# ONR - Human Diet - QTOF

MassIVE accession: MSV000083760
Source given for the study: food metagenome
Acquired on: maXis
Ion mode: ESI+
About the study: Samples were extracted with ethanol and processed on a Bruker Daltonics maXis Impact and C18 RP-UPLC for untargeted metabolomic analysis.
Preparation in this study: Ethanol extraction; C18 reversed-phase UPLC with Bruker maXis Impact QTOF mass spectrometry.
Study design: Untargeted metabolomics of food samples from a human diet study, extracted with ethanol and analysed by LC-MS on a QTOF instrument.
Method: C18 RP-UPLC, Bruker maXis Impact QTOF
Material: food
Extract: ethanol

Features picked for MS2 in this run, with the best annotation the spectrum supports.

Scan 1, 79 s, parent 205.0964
1. 115.054: 20 (C9H7+)
2. 118.065: 100 (C8H8N+ from *c1c[nH]c2ccccc12)
3. 130.065: 19 (C9H8N+ indolylmethyl (quinolinium))
4. 132.080: 25 (C9H10N+ from *Cc1c[nH]c2ccccc12)
5. 142.064: 25 (C10H8N+)
6. 143.072: 45 (C10H9N+•)
7. 144.079: 40
8. 146.059: 100 (C9H8NO+)
9. 159.092: 15 (C10H11N2+ tryptophan immonium)
10. 170.059: 23 (C11H8NO+)
Result: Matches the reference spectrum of Tryptophan. Formula C11H12N2O2, ion [M+H]+, structure NC(Cc1c[nH]c2ccccc12)C(=O)O.

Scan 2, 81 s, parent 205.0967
1. 115.053: 20 (C9H7+)
2. 118.065: 100 (C8H8N+ from *c1c[nH]c2ccccc12)
3. 130.065: 16 (C9H8N+ indolylmethyl (quinolinium))
4. 132.080: 27 (C9H10N+ from *Cc1c[nH]c2ccccc12)
5. 142.064: 23 (C10H8N+)
6. 143.072: 42 (C10H9N+•)
7. 144.080: 43 (C10H10N+)
8. 146.060: 100 (C9H8NO+)
9. 159.091: 15 (C10H11N2+ tryptophan immonium)
10. 170.060: 16 (C11H8NO+)
Result: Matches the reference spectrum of Tryptophan. Formula C11H12N2O2, ion [M+H]+, structure NC(Cc1c[nH]c2ccccc12)C(=O)O.

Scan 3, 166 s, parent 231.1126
1. 118.065: 9 (C8H8N+)
2. 130.065: 24 (C9H8N+ indolylmethyl (quinolinium))
3. 143.072: 37 (C10H9N+•)
4. 144.081: 15 (C10H10N+)
5. 146.059: 12 (C9H8NO+)
6. 157.088: 12 (C11H11N+•)
7. 158.095: 100 (C11H12N+)
8. 159.100: 13
9. 168.080: 27 (C12H10N+)
10. 169.087: 10
Result: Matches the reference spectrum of Tetrahydroharman-3-carboxylic acid. Formula C13H14N2O2, ion [M+H]+, structure CC1NC(C(=O)O)Cc2c1[nH]c1ccccc21.

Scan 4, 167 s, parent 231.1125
1. 130.065: 20 (C9H8N+ indolylmethyl (quinolinium))
2. 143.072: 50 (C10H9N+•)
3. 144.078: 14
4. 146.059: 12 (C9H8NO+)
5. 154.066: 14 (C11H8N+)
6. 156.080: 11 (C11H10N+)
7. 157.089: 14 (C11H11N+•)
8. 158.097: 100 (C11H12N+)
9. 159.099: 12
10. 168.081: 40 (C12H10N+)
Result: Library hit: Tetrahydroharman-3-carboxylic acid; C13H14N2O2; [M+H]+; CC1NC(C(=O)O)Cc2c1[nH]c1ccccc21.

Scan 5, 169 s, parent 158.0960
1. 115.054: 8 (C9H7+)
2. 116.061: 10 (C9H8+•)
3. 117.059: 6
4. 130.065: 11 (C9H8N+)
5. 141.066: 6
6. 142.063: 9
7. 143.073: 100 (C10H9N+•)
8. 144.078: 13
9. 156.079: 6
10. 158.095: 16 (C11H12N+ precursor)
Result: Ion formula C11H12N+; adduct and structure open. Possibly formed in the source.

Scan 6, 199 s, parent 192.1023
1. 106.065: 6 (C7H8N+)
2. 107.049: 6 (C7H7O+)
3. 108.081: 29 (C7H10N+)
4. 134.059: 35 (C8H8NO+)
5. 135.043: 14 (C8H7O2+)
6. 149.083: 18 (C9H11NO+•)
7. 150.091: 52 (C9H12NO+)
8. 164.068: 8
9. 181.072: 8
10. 192.102: 100 (C11H14NO2+ precursor)
Result: Ion formula C11H14NO2+; adduct and structure open.

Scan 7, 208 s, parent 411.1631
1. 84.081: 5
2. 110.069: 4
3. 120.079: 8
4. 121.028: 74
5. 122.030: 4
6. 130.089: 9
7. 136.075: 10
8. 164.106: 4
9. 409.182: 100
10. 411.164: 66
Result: Not annotated.

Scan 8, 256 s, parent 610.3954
1. 86.096: 7 (C5H12N+)
2. 161.129: 8
3. 255.207: 15
4. 273.224: 8
5. 435.272: 11 (C25H39O6+)
6. 592.386: 100 (C33H54NO8+)
7. 593.386: 51
8. 594.382: 11
9. 608.380: 13
10. 610.394: 38 (C33H56NO9+ precursor)
Result: Likely formula C33H55NO9 ([M+H]+, ion C33H56NO9+).
Possible structures for C33H55NO9 [M+H]+ (probability): CC1C2C(CC3C4CCC5CC(OC6OC(CO)C(O)C(O)C6O)CCC5(C)C4CCC32C)OC12NCC(CO)CC2O (in silico) (0.18); something else (0.82)

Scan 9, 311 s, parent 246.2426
1. 85.103: 2
2. 88.076: 14
3. 102.093: 7
4. 106.086: 13
5. 202.217: 8 (C12H28NO+)
6. 228.232: 23 (C14H30NO+)
7. 229.236: 2
8. 246.242: 100 (C14H32NO2+ precursor)
Result: Ion formula C14H32NO2+; adduct and structure open.

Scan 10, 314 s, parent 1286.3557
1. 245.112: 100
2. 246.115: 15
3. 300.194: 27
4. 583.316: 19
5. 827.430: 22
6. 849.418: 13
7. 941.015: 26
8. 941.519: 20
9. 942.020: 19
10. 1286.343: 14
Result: Unassigned.

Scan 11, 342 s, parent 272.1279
1. 98.060: 6 (C5H8NO+ from *C(=O)N1CCCC1)
2. 115.054: 45 (C9H7+)
3. 135.044: 63 (C8H7O2+)
4. 143.049: 39 (C10H7O+)
5. 159.046: 9
6. 171.045: 22 (C11H7O2+)
7. 173.057: 9
8. 201.054: 100 (C12H9O3+ from *C(=O)C=CC=Cc1ccc2c(c1)OCO2)
9. 202.054: 8
10. 272.126: 10 (C16H18NO3+ precursor)
Result: Piperyline, C16H17NO3, [M+H]+, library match (level 2). SMILES c1cc2c(cc1C=CC=CC(=O)N1CCCC1)OCO2

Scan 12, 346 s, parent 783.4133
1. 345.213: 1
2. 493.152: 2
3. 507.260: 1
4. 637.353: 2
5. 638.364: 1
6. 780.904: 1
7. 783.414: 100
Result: Unknown.

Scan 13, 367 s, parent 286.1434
1. 115.053: 17 (C9H7+)
2. 135.044: 25 (C8H7O2+)
3. 143.049: 18 (C10H7O+)
4. 151.099: 6
5. 159.042: 6
6. 171.043: 17 (C11H7O2+)
7. 173.058: 8
8. 201.054: 100 (C12H9O3+ from *C(=O)C=CC=Cc1ccc2c(c1)OCO2)
9. 202.057: 11
10. 286.142: 14 (C17H20NO3+ precursor)
Result: Putatively Piperine (C17H19NO3, [M+H]+): C(=CC=CC(=O)N1CCCCC1)c1ccc2c(c1)OCO2

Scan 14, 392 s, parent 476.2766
1. 93.072: 6
2. 95.087: 6
3. 109.100: 6
4. 121.101: 10 (C9H13+)
5. 184.073: 10 (C5H15NO4P+)
6. 261.222: 7 (C18H29O+)
7. 304.261: 23
8. 311.259: 6
9. 335.257: 100 (C21H35O3+)
10. 336.262: 22
Result: Ion formula C23H43NO7P+; adduct and structure open.

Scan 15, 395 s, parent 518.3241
1. 86.096: 6 (C5H12N+)
2. 104.107: 25 (C5H14NO+)
3. 124.999: 8 (C2H6O4P+)
4. 166.061: 2
5. 184.073: 100 (C5H15NO4P+)
6. 185.075: 6
7. 258.111: 2
8. 500.315: 3
9. 518.324: 13 (C26H49NO7P+ precursor)
Result: lysophosphatidylcholine; LPC 18:3; C26H48NO7P; [M+H]+.

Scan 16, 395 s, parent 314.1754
1. 103.054: 20 (C8H7+)
2. 112.075: 3
3. 131.049: 100 (C9H7O+)
4. 132.053: 8
5. 135.044: 5 (C8H7O2+)
6. 138.091: 18 (C8H12NO+)
7. 161.059: 28 (C10H9O2+)
8. 162.062: 4
9. 201.092: 4
10. 314.175: 8 (C19H24NO3+ precursor)
Result: Ion formula C19H24NO3+; adduct and structure open.

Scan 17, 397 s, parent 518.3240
1. 104.108: 26 (C5H14NO+)
2. 124.998: 13
3. 154.941: 7
4. 184.073: 100 (C5H15NO4P+)
5. 185.071: 8
6. 198.973: 15
7. 362.238: 10
8. 460.211: 23
9. 516.240: 9
10. 518.326: 12 (C26H49NO7P+ precursor)
Result: LPC 18:3, C26H48NO7P, [M+H]+; lysophosphatidylcholine by its class-specific fragments.

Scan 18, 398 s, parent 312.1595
1. 112.076: 7 (C6H10NO+)
2. 131.049: 18 (C9H7O+)
3. 141.070: 81 (C11H9+)
4. 142.074: 8
5. 161.059: 6 (C10H9O2+)
6. 169.064: 100 (C12H9O+)
7. 170.068: 13
8. 197.059: 24 (C13H9O2+)
9. 199.075: 23 (C13H11O2+)
10. 227.070: 51 (C14H11O3+)
Result: Ion formula C19H22NO3+; adduct and structure open.

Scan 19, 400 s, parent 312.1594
1. 103.053: 5 (C8H7+)
2. 131.049: 17 (C9H7O+)
3. 141.070: 60 (C11H9+)
4. 142.075: 7
5. 161.059: 7 (C10H9O2+)
6. 169.064: 100 (C12H9O+)
7. 170.067: 14
8. 197.059: 29 (C13H9O2+)
9. 199.075: 17 (C13H11O2+)
10. 227.070: 41 (C14H11O3+)
Result: Ion formula C19H22NO3+; adduct and structure open. Class: Benzodioxoles.

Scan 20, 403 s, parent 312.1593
1. 103.053: 6 (C8H7+)
2. 112.076: 8 (C6H10NO+)
3. 131.049: 15 (C9H7O+)
4. 141.069: 63 (C11H9+)
5. 142.074: 6
6. 169.064: 100 (C12H9O+)
7. 170.068: 9
8. 197.059: 23 (C13H9O2+)
9. 199.075: 17 (C13H11O2+)
10. 227.070: 31 (C14H11O3+)
Result: Ion formula C19H22NO3+; adduct and structure open. Class: Benzodioxoles.
